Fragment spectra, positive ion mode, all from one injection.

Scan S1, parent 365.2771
126.0524 19 C4H9NNaO2+
183.1728 10 C12H23O+ (C7H15N2NaO2 lost)
240.2310 94 C15H30NO+ (C4H8NNaO2 lost)
241.2350 17
262.2141 45
263.2120 12
283.1223 8
307.2713 100
308.2744 25
365.2756 39 precursor
What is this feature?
Lauramidopropyl betaine, CCCCCCCCCCCC(=O)NCCC[N+](C)(C)CC(=O)[O-] or a close isomer (C19H38N2O3, [M+Na]+). RT 6.4 min.
Chance of each structure for C19H38N2O3 [M+Na]+: Lauramidopropyl betaine, CCCCCCCCCCCC(=O)NCCC[N+](C)(C)CC(=O)[O-] (97%); not listed (3%)

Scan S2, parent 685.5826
240.2314 100 C15H30NO+
241.2342 18
343.2939 17 C19H39N2O3+
344.2960 6
Best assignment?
The ion is C38H77N4O6+. RT 6.4 min.
Chance of each structure for C19H38N2O3 [2M+H]+: Lauramidopropyl betaine, CCCCCCCCCCCC(=O)NCCC[N+](C)(C)CC(=O)[O-] (30%); not listed (70%)

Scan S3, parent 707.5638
126.0526 7
240.2317 19 C15H30NO+
241.2337 6
262.2126 16
263.2141 6
307.2697 12
308.2760 6
362.2643 7
365.2756 100
366.2786 28
Annotation?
The ion is C38H76N4NaO6+. Likely class: Carboxylic acids and derivatives. RT 6.4 min.

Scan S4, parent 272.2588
102.0563 1 C4H8NO2+ (C12H26 lost)
104.0708 13 C4H10NO2+ (C12H24 lost)
105.0750 2
272.2580 100 precursor
What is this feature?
The ion is C16H34NO2+. RT 6.6 min.
Chance of each structure for C16H33NO2 [M+H]+: 2-(Dodecyldimethylammonio)acetate, CCCCCCCCCCCC[N+](C)(C)CC(=O)[O-] (30%); not listed (70%)

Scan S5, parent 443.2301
307.2603 4
308.2649 5
399.1683 16 C25H23N2O3+ (C3H8 lost)
400.1658 6
413.1876 4 C26H25N2O3+ (C2H6 lost)
443.2307 100 precursor
What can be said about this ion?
The ion is C28H31N2O3+. RT 6.9 min.

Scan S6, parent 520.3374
104.1064 17 C5H14NO+
125.0017 14
184.0718 100 C5H15NO4P+
185.0797 5 C9H13O4+
258.1085 6 C8H21NO6P+
337.2701 7 C21H37O3+ (C5H14NO4P lost)
502.3326 5 C26H49NO6P+ (H2O lost)
520.3411 11 precursor
Annotation?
[M+H]+ of LPC 18:2, C26H50NO7P (rule-based lipid annotation). The chain is known only by its carbons and double bonds. RT 7.6 min.

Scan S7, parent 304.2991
91.0548 22 C7H7+
91.0776 5
92.0588 6
212.2366 100 C14H30N+ (C7H8 lost)
213.2398 11
214.2436 2
304.2988 70 precursor
Annotation?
Benzododecinium, CCCCCCCCCCCC[N+](C)(C)Cc1ccccc1 or a close isomer (C21H38N, [M]+). RT 7.8 min.
Chance of each structure for C21H38N [M]+: Benzododecinium, CCCCCCCCCCCC[N+](C)(C)Cc1ccccc1 (97%); not listed (3%)

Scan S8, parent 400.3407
97.0983 3
107.0863 2
109.1023 2
121.0995 2
281.2467 100 C18H33O2+ (C5H13NO2 lost)
282.2521 19
282.2738 27
283.2539 5
283.2833 8
400.3397 10 precursor
Which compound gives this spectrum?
Ion C23H46NO4+, likely [M]+ of C23H46NO4; structure open. RT 7.8 min.
Chance of each structure for C23H46NO4 [M]+: CCCCCCC=CCCCCCCCC(=O)OCC[N+](C)(CCO)CCO (25%); 2-[(3S)-3-acetyloxyhexadecanoyl]oxyethyl-trimethylazanium, CCCCCCCCCCCCCC(CC(=O)OCC[N+](C)(C)C)OC(C)=O (9%); not listed (66%)

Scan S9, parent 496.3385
104.1069 20 C5H14NO+
125.0009 9 C2H6O4P+
162.9894 6
184.0723 100 C5H15NO4P+
185.0769 9
227.1976 5
258.1090 5 C8H21NO6P+
313.2676 6
333.1677 5
496.3363 16 precursor
Annotation?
Level 3: LPC 16:0 | C24H50NO7P | [M+H]+. The spectrum gives chain length, not branching or attachment site. RT 7.9 min.

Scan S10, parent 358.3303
269.2462 100 C17H33O2+ (C4H11NO lost)
270.2483 26
296.2942 78 C19H38NO+ (C2H6O2 lost)
297.2959 26
298.2991 4
358.3294 8 precursor
What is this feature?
The ion is C21H44NO3+. Likely class: Fatty Acyls. RT 7.9 min.

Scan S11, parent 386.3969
214.2178 6 C13H28NO+ (C11H24O lost)
228.2301 13 C14H30NO+ (C10H22O lost)
244.2240 5
246.2411 35 C14H32NO2+ (C10H20 lost)
247.2424 8
295.2603 6
342.3782 8
343.3813 5
386.3976 100 precursor
Which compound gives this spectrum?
The ion is C24H52NO2+. RT 8.4 min.
Chance of each structure for C24H52NO2 [M]+: didecyl-bis(2-hydroxyethyl)azanium, CCCCCCCCCC[N+](CCO)(CCO)CCCCCCCCCC (12%); not listed (88%)

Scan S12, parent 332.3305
91.0561 20 C7H7+
92.0600 3
240.2672 100 C16H34N+ (C7H8 lost)
241.2713 19
242.2781 5
332.3294 97 precursor
Which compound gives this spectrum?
Benzyl-dimethyl-tetradecylammonium, CCCCCCCCCCCCCC[N+](C)(C)Cc1ccccc1 or a close isomer (C23H42N, [M]+). Likely class: Benzene and substituted derivatives. RT 8.5 min.
Chance of each structure for C23H42N [M]+: Benzyl-dimethyl-tetradecylammonium, CCCCCCCCCCCCCC[N+](C)(C)Cc1ccccc1 (97%); not listed (3%)

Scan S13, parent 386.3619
130.0463 7
297.2778 100 C19H37O2+ (C4H11NO lost)
298.2792 22
324.3249 31 C21H42NO+ (C2H6O2 lost)
325.3268 9
326.3343 3
384.3774 5
386.3593 14 precursor
Which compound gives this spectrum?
The ion is C23H48NO3+. Likely class: Fatty Acyls. RT 8.7 min.

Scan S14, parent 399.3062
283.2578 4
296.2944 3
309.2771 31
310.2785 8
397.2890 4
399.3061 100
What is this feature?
Unknown. RT 8.8 min.

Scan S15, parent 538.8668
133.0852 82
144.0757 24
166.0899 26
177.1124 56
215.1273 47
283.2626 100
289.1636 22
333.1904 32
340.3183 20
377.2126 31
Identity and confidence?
No annotation. RT 8.9 min.

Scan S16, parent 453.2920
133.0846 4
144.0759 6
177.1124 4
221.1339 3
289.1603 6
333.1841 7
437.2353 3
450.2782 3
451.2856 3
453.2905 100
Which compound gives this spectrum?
Unknown. RT 9.0 min.

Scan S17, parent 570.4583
133.0860 100 C6H13O3+
177.1115 88 C8H17O4+
183.2100 22 C13H27+
221.1382 17 C10H21O5+
227.2360 15 C15H31O+
271.2626 12 C17H35O2+
315.2864 17
371.2271 30 C16H35O9+ (C13H29N lost)
553.4312 30 C29H61O9+ (NH3 lost)
554.4326 14
What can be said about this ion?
Ion C29H64NO9+, likely [M+NH4]+ of C29H60O9; structure open. RT 9.2 min.
Chance of each structure for C29H60O9 [M+NH4]+: CCCCCCCCCCCCCOCCOCCOCCOCCOCCOCCOCCOCCO (28%); CC(C)CCCCCCCCCCOCCOCCOCCOCCOCCOCCOCCOCCO (10%); not listed (62%)

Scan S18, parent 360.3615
91.0548 18 C7H7+
92.0581 4
268.2992 88 C18H38N+ (C7H8 lost)
269.3010 14
270.3090 3
310.3448 5 C21H44N+ (C4H2 lost)
340.3546 4
360.3617 100 precursor
Identity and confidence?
Cetalkonium, CCCCCCCCCCCCCCCC[N+](C)(C)Cc1ccccc1 or a close isomer (C25H46N, [M]+). RT 9.2 min.
Chance of each structure for C25H46N [M]+: Cetalkonium, CCCCCCCCCCCCCCCC[N+](C)(C)Cc1ccccc1 (97%); not listed (3%)

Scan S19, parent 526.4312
117.0917 12 C6H13O2+
133.0857 100
134.0885 15
177.1120 68
183.2090 26 C13H27+
221.1365 14
283.1761 14 C12H27O7+
315.2879 12
327.1978 40 C14H31O8+ (C13H29N lost)
509.4008 27 C27H57O8+ (NH3 lost)
Identity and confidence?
Ion C27H60NO8+, likely [M+NH4]+ of C27H56O8; structure open. Likely class: Organooxygen compounds. RT 9.2 min.
Chance of each structure for C27H56O8 [M+NH4]+: CCCCCCCCCCCCCOCCOCCOCCOCCOCCOCCOCCO (23%); CC(C)CCCCCCCCCCOCCOCCOCCOCCOCCOCCOCCO (15%); not listed (62%)

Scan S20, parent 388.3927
91.0549 11 C7H7+
296.3300 55 C20H42N+ (C7H8 lost)
297.3331 19
298.3348 4
338.3772 11 C23H48N+ (C4H2 lost)
339.3801 4
350.3725 5
368.3860 15
369.3942 7
388.3924 100 precursor
Best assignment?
N-Benzyldimethylstearyl ammonium, CCCCCCCCCCCCCCCCCC[N+](C)(C)Cc1ccccc1 or a close isomer (C27H50N, [M]+). Likely class: Benzene and substituted derivatives. RT 10.0 min.
Chance of each structure for C27H50N [M]+: N-Benzyldimethylstearyl ammonium, CCCCCCCCCCCCCCCCCC[N+](C)(C)Cc1ccccc1 (99%); not listed (1%)

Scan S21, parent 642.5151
133.0860 100 C6H13O3+
141.1654 12 C10H21+
177.1119 74 C8H17O4+
211.2407 14 C15H31+
221.1374 13 C10H21O5+
299.2935 14 C19H39O2+
343.3194 11 C21H43O3+
415.2519 27 C18H39O10+
625.4836 31 C33H69O10+ (NH3 lost)
642.5129 29 precursor
Which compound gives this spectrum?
Ion C33H72NO10+, likely [M+NH4]+ of C33H68O10; structure open. Likely class: Organooxygen compounds. RT 10.0 min.
Chance of each structure for C33H68O10 [M+NH4]+: CCCCCCCCCCCCCCCOCCOCCOCCOCCOCCOCCOCCOCCOCCO (45%); not listed (55%)

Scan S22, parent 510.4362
127.1489 10 C9H19+
133.0855 100
134.0889 19
177.1116 67
195.1229 21 C8H19O5+
211.2406 10 C15H31+
239.1455 24
283.1738 77 C12H27O7+
284.1771 12
493.4035 20
Which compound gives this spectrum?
Ion C27H60NO7+, likely [M+NH4]+ of C27H56O7; structure open. Likely class: Organooxygen compounds. RT 10.2 min.
Chance of each structure for C27H56O7 [M+NH4]+: CCCCCCCCCCCCCCCOCCOCCOCCOCCOCCOCCO (45%); not listed (55%)

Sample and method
Source given for the study: Homo sapiens
Mass spectrometer: maXis
Material: child mattress dust
Health: no asthma
Study: Mattress Dust
